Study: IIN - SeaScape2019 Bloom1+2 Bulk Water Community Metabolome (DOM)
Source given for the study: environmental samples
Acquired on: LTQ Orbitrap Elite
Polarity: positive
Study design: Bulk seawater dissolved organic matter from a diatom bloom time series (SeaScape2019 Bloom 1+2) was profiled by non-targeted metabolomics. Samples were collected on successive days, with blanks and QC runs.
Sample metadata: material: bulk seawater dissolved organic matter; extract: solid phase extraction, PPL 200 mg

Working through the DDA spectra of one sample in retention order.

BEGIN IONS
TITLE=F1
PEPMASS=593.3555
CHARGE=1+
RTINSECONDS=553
535.3148 100 C32H43N2O5+ (loss of C3H6O)
593.3589 54 C35H49N2O6+ precursor
575.3469 14 C35H47N2O5+ (loss of H2O)
140.1063 10 C8H14NO+
286.1793 9 C18H24NO2+
344.2216 9 C21H30NO3+
250.1429 7 C14H20NO3+
262.1797 6 C16H24NO2+
250.1071 5 C13H16NO4+
574.3477 4
END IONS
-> Precursor ion composition C35H49N2O6+; no structure assigned.

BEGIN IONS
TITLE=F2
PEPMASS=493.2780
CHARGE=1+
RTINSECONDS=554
475.2693 100 C28H35N4O3+ (loss of H2O)
493.2782 67 C28H37N4O4+ precursor
100.1117 50 C6H14N+
394.1753 36 C22H24N3O4+ (loss of C6H13N)
230.1171 21 C14H16NO2+
376.1646 19 C22H22N3O3+ (loss of C6H15NO)
229.1333 14 C14H17N2O+
474.3114 10
248.1277 9 C14H18NO3+
110.0960 7 C7H12N+
END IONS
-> Likely formula C28H36N4O4 ([M+H]+, ion C28H37N4O4+). Likely class: Benzene and substituted derivatives. Estimated probability 0.93.
Chance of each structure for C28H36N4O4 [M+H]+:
- O=C1NCCCCCCNC(=O)c2cccc(c2)C(=O)NCCCCCCNC(=O)c2cccc1c2 (15%)
- O=C1NCCCCCCNC(=O)c2ccc(cc2)C(=O)NCCCCCCNC(=O)c2ccc1cc2 (6%)
- something else (79%)

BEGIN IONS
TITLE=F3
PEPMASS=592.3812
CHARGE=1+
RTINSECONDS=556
592.3820 100 C33H54NO8+ precursor
140.1065 71 C8H14NO+
574.3715 14 C33H52NO7+ (loss of H2O)
532.3610 10 C31H50NO6+ (loss of C2H4O2)
535.3140 5
141.1100 4
575.3776 3
222.1844 3 C14H24NO+
533.3641 2
514.3517 2
END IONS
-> Composition C33H54NO8+; not identified further. Estimated probability 0.91.

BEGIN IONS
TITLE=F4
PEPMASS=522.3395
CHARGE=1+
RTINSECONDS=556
522.3416 100 C29H48NO7+ precursor
434.3257 26 C26H44NO4+ (loss of C3H4O3)
504.3311 26 C29H46NO6+ (loss of H2O)
110.0961 15 C7H12N+
416.3153 5 C26H42NO3+ (loss of C3H6O4)
486.3217 3
505.3345 2
435.3291 1
350.2668 1
250.1801 1
END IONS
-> Ion formula probably C29H48NO7+. Estimated probability 0.70.

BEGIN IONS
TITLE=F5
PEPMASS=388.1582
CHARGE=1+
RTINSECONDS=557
193.0491 100 C10H9O4+ (loss of C7H17NO5)
283.0800 56 C13H15O7+ (loss of C4H11NO2)
309.0957 48 C15H17O7+ (loss of C2H9NO2)
117.0542 43 C5H9O3+
255.0857 39 C12H15O6+ (loss of C5H11NO3)
281.1007 35 C14H17O6+ (loss of C3H9NO3)
163.0388 29 C9H7O3+
370.1674 20
290.2849 16
370.1309 11
END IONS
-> Likely formula C17H22O9 ([M+NH4]+, ion C17H26NO9+). Likely class: Benzene and substituted derivatives. Estimated probability 0.98.

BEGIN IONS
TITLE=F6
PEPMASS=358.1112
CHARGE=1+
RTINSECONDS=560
251.0545 100 C12H11O6+ (loss of C3H9NO3)
207.0284 75 C10H7O5+ (loss of C5H13NO4)
283.0807 66 C13H15O7+ (loss of C2H5NO2)
117.0543 62 C5H9O3+
163.0387 37 C9H7O3+ (loss of C6H13NO6)
207.0645 11 C11H11O4+ (loss of C4H9NO5)
193.0491 7 C10H9O4+ (loss of C5H11NO5)
265.0696 3
340.1570 2
298.0982 2
END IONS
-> Likely formula C15H16O9 ([M+NH4]+, ion C15H20NO9+). Likely class: Benzene and substituted derivatives. Estimated probability 0.90.

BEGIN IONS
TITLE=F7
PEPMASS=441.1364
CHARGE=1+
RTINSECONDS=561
193.0490 100 C10H9O4+
281.1011 61 C14H17O6+ (loss of C6H8O5)
379.1012 60 C18H19O9+ (loss of C2H6O2)
143.0335 21 C6H7O4+
255.0855 15 C12H15O6+ (loss of C8H10O5)
149.0229 15 C8H5O3+
423.1271 8 C20H23O10+ (loss of H2O)
335.0755 6 C16H15O8+ (loss of C4H10O3)
237.0753 2
END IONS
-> Composition C20H25O11+; not identified further. Estimated probability 0.97.

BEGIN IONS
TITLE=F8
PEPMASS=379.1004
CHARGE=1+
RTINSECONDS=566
379.1010 100 C18H19O9+ precursor
193.0490 50 C10H9O4+ (loss of C8H10O5)
335.0752 17 C16H15O8+ (loss of C2H4O)
149.0229 12 C8H5O3+
237.0749 4 C12H13O5+ (loss of C6H6O4)
143.0336 2 C6H7O4+
175.0383 2
361.1289 1
361.1559 1
263.0906 1
END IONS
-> Ion formula probably C18H19O9+. Estimated probability 0.76.

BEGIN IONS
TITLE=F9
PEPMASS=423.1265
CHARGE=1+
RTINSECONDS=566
193.0491 100 C10H9O4+
423.1262 83 C20H23O10+ precursor
379.1013 77 C18H19O9+ (loss of C2H4O)
335.0753 49 C16H15O8+ (loss of C4H8O2)
237.0751 32 C12H13O5+ (loss of C8H10O5)
281.1012 24 C14H17O6+ (loss of C6H6O4)
149.0229 18 C8H5O3+
143.0336 11 C6H7O4+
175.0386 6 C10H7O3+
99.0437 4
END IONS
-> Ion formula probably C20H23O10+. Estimated probability 0.76.

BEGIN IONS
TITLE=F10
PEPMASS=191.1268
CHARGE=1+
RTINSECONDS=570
117.0542 100 C5H9O3+ (loss of C4H10O)
103.0385 19 C4H7O3+ (loss of C5H12O)
59.0488 9 C3H7O+ (loss of C6H12O3)
135.0648 6 C5H11O4+ (loss of C4H8)
75.0437 2
131.1062 2
END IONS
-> Likely formula C9H18O4 ([M+H]+, ion C9H19O4+). Estimated probability 0.95.

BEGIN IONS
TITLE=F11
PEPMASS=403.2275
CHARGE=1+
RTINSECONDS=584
403.2284 100 C18H36NaO8+ precursor
331.2080 27 C15H32NaO6+ (loss of C3H4O2)
359.1823 1
385.1619 1
END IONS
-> Likely formula C18H36O8 ([M+Na]+, ion C18H36NaO8+). Likely class: Carboxylic acids and derivatives. Estimated probability 0.99.
Chance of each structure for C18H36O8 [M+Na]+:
- CCC(C)COCCOCCOCCOCCOCCOCCC(=O)O (30%)
- CCCCCOCCOCCOCCOCCOCCOCCC(=O)O (23%)
- CC(O)COC(C)COC(C)COC(C)COC(C)COCCC(=O)O (4%)
- something else (43%)

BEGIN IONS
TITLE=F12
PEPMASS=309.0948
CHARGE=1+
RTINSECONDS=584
269.0651 100 C12H13O7+ (loss of C3H4)
149.0231 92 C8H5O3+ (loss of C7H12O4)
189.0543 64 C11H9O3+ (loss of C4H8O4)
309.0966 63 C15H17O7+ precursor
193.0491 35 C10H9O4+ (loss of C5H8O3)
103.0385 2
233.0806 2
291.1583 2
END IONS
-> Composition C15H17O7+; not identified further. Estimated probability 0.99.
